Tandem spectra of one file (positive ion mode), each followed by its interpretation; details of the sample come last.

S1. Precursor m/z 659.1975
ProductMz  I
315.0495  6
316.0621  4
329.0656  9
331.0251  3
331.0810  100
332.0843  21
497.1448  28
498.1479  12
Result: No annotation. Retention 3.2 min.

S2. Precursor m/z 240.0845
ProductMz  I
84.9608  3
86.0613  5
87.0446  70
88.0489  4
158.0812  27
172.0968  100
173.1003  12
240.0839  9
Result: Likely formula C9H15NO5 ([M+Na]+, ion C9H15NNaO5+). Likely class: Carboxylic acids and derivatives. This ion alone may not settle the call. Retention 3.3 min.
Fragment ions: 240.0839: C9H15NNaO5+ (precursor); 172.0968: C8H14NO3+; 158.0812: C7H12NO3+; 87.0446: C4H7O2+

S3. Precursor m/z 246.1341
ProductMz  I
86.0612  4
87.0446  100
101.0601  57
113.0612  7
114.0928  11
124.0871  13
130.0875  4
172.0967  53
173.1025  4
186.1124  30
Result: Likely formula C11H19NO5 ([M+H]+, ion C11H20NO5+). Likely class: Carboxylic acids and derivatives. Retention 3.0 min.
Fragment ions: 186.1124: C9H16NO3+; 172.0967: C8H14NO3+; 101.0601: C5H9O2+; 87.0446: C4H7O2+
Candidates for C11H19NO5 [M+H]+, with the chance of each: 0.14 CCC(=O)OCCN(CCOC(C)=O)C(C)=O (in silico); 0.05 CCC(=O)N(CCOC(C)=O)CCOC(C)=O (in silico); 0.81 none of these

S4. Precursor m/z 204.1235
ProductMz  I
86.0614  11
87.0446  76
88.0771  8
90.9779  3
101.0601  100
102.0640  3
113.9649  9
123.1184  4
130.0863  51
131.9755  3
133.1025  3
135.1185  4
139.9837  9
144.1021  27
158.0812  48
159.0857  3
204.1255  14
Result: The ion is C9H18NO4+. Likely class: Carboxylic acids and derivatives. Retention 3.3 min.
Fragment ions: 204.1255: C9H18NO4+ (precursor); 158.0812: C7H12NO3+; 144.1021: C7H14NO2+; 130.0863: C6H12NO2+; 101.0601: C5H9O2+; 87.0446: C4H7O2+

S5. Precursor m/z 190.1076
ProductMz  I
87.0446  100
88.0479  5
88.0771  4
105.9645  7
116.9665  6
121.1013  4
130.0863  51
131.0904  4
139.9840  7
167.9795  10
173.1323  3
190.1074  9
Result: The ion is C8H16NO4+. Likely class: Carboxylic acids and derivatives. Retention 3.2 min.
Fragment ions: 190.1074: C8H16NO4+ (precursor); 130.0863: C6H12NO2+; 87.0446: C4H7O2+

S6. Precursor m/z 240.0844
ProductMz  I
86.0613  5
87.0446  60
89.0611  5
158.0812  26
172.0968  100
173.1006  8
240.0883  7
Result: Likely formula C9H15NO5 ([M+Na]+, ion C9H15NNaO5+). Likely class: Carboxylic acids and derivatives. This ion alone may not settle the call. Retention 3.1 min.
Fragment ions: 172.0968: C8H14NO3+; 158.0812: C7H12NO3+; 87.0446: C4H7O2+; 86.0613: C4H8NO+

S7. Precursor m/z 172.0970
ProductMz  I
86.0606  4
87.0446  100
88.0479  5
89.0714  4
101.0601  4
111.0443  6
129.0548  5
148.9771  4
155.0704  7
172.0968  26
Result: The ion is C8H14NO3+. Retention 3.0 min.
Fragment ions: 172.0968: C8H14NO3+ (precursor); 155.0704: C8H11O3+; 129.0548: C6H9O3+; 111.0443: C6H7O2+; 87.0446: C4H7O2+

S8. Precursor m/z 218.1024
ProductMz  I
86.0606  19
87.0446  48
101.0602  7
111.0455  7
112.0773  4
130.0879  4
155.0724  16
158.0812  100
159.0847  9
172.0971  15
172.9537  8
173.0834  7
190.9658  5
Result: Likely formula C9H15NO5 ([M+H]+, ion C9H16NO5+). Likely class: Carboxylic acids and derivatives. Retention 3.3 min.
Fragment ions: 172.0971: C8H14NO3+; 158.0812: C7H12NO3+; 101.0602: C5H9O2+; 87.0446: C4H7O2+; 86.0606: C4H8NO+
Candidates for C9H15NO5 [M+H]+, with the chance of each: 0.11 2-[2-acetyloxyethyl(formyl)amino]ethyl acetate, CC(=O)OCCN(C=O)CCOC(C)=O; 0.89 none of these

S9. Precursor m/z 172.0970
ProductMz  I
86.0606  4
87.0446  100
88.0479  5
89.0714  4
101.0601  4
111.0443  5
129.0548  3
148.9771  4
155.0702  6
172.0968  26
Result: The ion is C8H14NO3+. Retention 3.4 min.
Fragment ions: 172.0968: C8H14NO3+ (precursor); 155.0702: C8H11O3+; 111.0443: C6H7O2+; 87.0446: C4H7O2+

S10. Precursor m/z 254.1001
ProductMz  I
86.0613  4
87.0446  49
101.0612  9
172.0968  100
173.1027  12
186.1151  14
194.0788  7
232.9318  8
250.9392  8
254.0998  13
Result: Likely formula C10H17NO5 ([M+Na]+, ion C10H17NNaO5+). Likely class: Carboxylic acids and derivatives. This ion alone may not settle the call. Retention 3.4 min.
Fragment ions: 254.0998: C10H17NNaO5+ (precursor); 194.0788: C8H13NNaO3+; 172.0968: C8H14NO3+; 87.0446: C4H7O2+; 86.0613: C4H8NO+

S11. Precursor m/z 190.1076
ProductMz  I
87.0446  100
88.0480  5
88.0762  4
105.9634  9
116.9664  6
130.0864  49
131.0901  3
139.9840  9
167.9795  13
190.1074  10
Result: The ion is C8H16NO4+. Likely class: Carboxylic acids and derivatives. Retention 3.0 min.
Fragment ions: 190.1074: C8H16NO4+ (precursor); 130.0864: C6H12NO2+; 88.0762: C4H10NO+; 87.0446: C4H7O2+

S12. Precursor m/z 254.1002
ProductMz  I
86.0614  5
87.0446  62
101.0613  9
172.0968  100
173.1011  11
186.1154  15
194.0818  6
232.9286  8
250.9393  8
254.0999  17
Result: Likely formula C10H17NO5 ([M+Na]+, ion C10H17NNaO5+). Likely class: Carboxylic acids and derivatives. This ion alone may not settle the call. Retention 3.1 min.
Fragment ions: 254.0999: C10H17NNaO5+ (precursor); 194.0818: C10H12NO3+; 172.0968: C8H14NO3+; 87.0446: C4H7O2+

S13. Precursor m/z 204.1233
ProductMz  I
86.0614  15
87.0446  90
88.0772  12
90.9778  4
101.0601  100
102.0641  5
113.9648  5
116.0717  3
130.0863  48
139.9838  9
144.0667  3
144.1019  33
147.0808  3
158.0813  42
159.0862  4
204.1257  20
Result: The ion is C9H18NO4+. Likely class: Carboxylic acids and derivatives. Retention 3.1 min.
Fragment ions: 204.1257: C9H18NO4+ (precursor); 158.0813: C7H12NO3+; 144.1019: C7H14NO2+; 130.0863: C6H12NO2+; 101.0601: C5H9O2+; 87.0446: C4H7O2+

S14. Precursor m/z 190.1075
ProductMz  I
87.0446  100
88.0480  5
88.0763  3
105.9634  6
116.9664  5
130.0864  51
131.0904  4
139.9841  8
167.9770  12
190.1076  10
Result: The ion is C8H16NO4+. Likely class: Carboxylic acids and derivatives. Retention 3.1 min.
Fragment ions: 190.1076: C8H16NO4+ (precursor); 130.0864: C6H12NO2+; 87.0446: C4H7O2+

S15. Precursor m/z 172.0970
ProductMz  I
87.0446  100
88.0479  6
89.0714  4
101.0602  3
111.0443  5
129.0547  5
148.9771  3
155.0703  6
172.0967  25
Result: The ion is C8H14NO3+. Retention 3.5 min.
Fragment ions: 172.0967: C8H14NO3+ (precursor); 155.0703: C8H11O3+; 129.0547: C6H9O3+; 111.0443: C6H7O2+; 87.0446: C4H7O2+

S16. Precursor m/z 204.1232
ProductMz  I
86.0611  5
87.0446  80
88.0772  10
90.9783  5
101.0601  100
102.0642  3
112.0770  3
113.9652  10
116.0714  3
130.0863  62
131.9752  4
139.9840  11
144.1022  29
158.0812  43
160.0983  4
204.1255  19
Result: The ion is C9H18NO4+. Likely class: Carboxylic acids and derivatives. Retention 3.4 min.
Fragment ions: 204.1255: C9H18NO4+ (precursor); 158.0812: C7H12NO3+; 144.1022: C7H14NO2+; 130.0863: C6H12NO2+; 101.0601: C5H9O2+; 87.0446: C4H7O2+; 86.0611: C4H8NO+

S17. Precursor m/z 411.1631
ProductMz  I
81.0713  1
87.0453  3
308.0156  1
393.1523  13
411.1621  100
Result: Likely formula C18H28O9 ([M+Na]+, ion C18H28NaO9+). This ion alone may not settle the call. Retention 3.2 min.
Fragment ions: 411.1621: C18H28NaO9+ (precursor); 393.1523: C18H26NaO8+; 87.0453: C4H7O2+

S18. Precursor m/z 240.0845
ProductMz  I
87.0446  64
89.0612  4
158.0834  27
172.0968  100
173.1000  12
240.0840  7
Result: Likely formula C9H15NO5 ([M+Na]+, ion C9H15NNaO5+). Likely class: Carboxylic acids and derivatives. This ion alone may not settle the call. Retention 3.4 min.
Fragment ions: 240.0840: C9H15NNaO5+ (precursor); 172.0968: C8H14NO3+; 87.0446: C4H7O2+

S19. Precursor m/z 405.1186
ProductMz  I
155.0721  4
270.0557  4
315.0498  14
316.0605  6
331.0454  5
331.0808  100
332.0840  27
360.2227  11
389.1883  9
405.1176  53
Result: No confident match or formula. Retention 3.4 min.

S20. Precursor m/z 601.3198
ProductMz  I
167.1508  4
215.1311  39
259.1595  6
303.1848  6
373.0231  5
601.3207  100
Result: Unknown. Retention 3.5 min.

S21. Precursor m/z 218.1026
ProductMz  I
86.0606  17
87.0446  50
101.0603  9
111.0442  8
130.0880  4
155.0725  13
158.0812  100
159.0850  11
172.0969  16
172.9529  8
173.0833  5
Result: Likely formula C9H15NO5 ([M+H]+, ion C9H16NO5+). Likely class: Carboxylic acids and derivatives. Retention 3.4 min.
Fragment ions: 172.0969: C8H14NO3+; 158.0812: C7H12NO3+; 111.0442: C6H7O2+; 101.0603: C5H9O2+; 87.0446: C4H7O2+; 86.0606: C4H8NO+
Candidates for C9H15NO5 [M+H]+, with the chance of each: 0.11 2-[2-acetyloxyethyl(formyl)amino]ethyl acetate, CC(=O)OCCN(C=O)CCOC(C)=O; 0.89 none of these

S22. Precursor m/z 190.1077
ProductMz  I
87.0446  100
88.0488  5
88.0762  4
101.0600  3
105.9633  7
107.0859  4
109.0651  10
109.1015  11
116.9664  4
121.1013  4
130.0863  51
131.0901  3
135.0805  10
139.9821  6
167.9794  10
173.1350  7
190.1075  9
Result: The ion is C8H16NO4+. Likely class: Carboxylic acids and derivatives. Retention 3.3 min.
Fragment ions: 190.1075: C8H16NO4+ (precursor); 130.0863: C6H12NO2+; 109.0651: C7H9O+; 87.0446: C4H7O2+

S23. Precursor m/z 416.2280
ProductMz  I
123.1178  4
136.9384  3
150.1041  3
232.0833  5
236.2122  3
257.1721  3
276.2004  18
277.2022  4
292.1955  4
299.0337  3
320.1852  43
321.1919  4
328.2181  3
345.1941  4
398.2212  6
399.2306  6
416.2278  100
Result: No confident match or formula. Retention 3.3 min.

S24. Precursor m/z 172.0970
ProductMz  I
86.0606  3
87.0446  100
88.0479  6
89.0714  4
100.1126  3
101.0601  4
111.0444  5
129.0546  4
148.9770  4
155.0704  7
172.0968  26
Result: The ion is C8H14NO3+. Retention 3.1 min.
Fragment ions: 172.0968: C8H14NO3+ (precursor); 155.0704: C8H11O3+; 129.0546: C6H9O3+; 111.0444: C6H7O2+; 87.0446: C4H7O2+

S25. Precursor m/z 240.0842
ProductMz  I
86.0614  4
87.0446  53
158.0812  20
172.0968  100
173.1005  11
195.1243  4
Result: Likely formula C9H15NO5 ([M+Na]+, ion C9H15NNaO5+). Likely class: Carboxylic acids and derivatives. This ion alone may not settle the call. Retention 3.2 min.
Fragment ions: 172.0968: C8H14NO3+; 158.0812: C7H12NO3+; 87.0446: C4H7O2+

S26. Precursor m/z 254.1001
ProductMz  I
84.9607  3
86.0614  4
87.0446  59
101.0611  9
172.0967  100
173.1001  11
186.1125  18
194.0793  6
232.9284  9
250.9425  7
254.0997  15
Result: Likely formula C10H17NO5 ([M+Na]+, ion C10H17NNaO5+). Likely class: Carboxylic acids and derivatives. This ion alone may not settle the call. Retention 3.5 min.
Fragment ions: 254.0997: C10H17NNaO5+ (precursor); 194.0793: C8H13NNaO3+; 186.1125: C9H16NO3+; 172.0967: C8H14NO3+; 87.0446: C4H7O2+

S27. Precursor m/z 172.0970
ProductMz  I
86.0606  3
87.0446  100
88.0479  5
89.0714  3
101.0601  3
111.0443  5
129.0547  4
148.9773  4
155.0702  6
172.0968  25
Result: The ion is C8H14NO3+. Retention 3.3 min.
Fragment ions: 172.0968: C8H14NO3+ (precursor); 155.0702: C8H11O3+; 111.0443: C6H7O2+; 87.0446: C4H7O2+

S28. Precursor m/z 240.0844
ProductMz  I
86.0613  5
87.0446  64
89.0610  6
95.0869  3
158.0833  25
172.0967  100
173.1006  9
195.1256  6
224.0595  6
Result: Likely formula C9H15NO5 ([M+Na]+, ion C9H15NNaO5+). Likely class: Carboxylic acids and derivatives. This ion alone may not settle the call. Retention 3.0 min.
Fragment ions: 172.0967: C8H14NO3+; 89.0610: C4H9O2+; 87.0446: C4H7O2+

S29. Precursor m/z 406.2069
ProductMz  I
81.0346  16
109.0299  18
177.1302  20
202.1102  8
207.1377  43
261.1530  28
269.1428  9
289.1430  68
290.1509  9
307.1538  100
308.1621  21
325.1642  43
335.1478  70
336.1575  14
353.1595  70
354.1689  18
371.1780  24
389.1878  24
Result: Likely formula C18H28O9 ([M+NH4]+, ion C18H32NO9+). Retention 3.1 min.
Fragment ions: 354.1689: C18H26O7+•; 353.1595: C18H25O7+; 336.1575: C18H24O6+•; 325.1642: C17H25O6+; 308.1621: C17H24O5+•; 307.1538: C17H23O5+; 207.1377: C13H19O2+; 81.0346: C5H5O+

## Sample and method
Organism or sample type: Zea mays
Mass spectrometer: Q-Exactive
Method: Q-Exactive LC-MS/MS
Health: healthy
Data set: 3D-Maize I
Keywords: Maize, Metabolomics, LC-MS/MS
Repository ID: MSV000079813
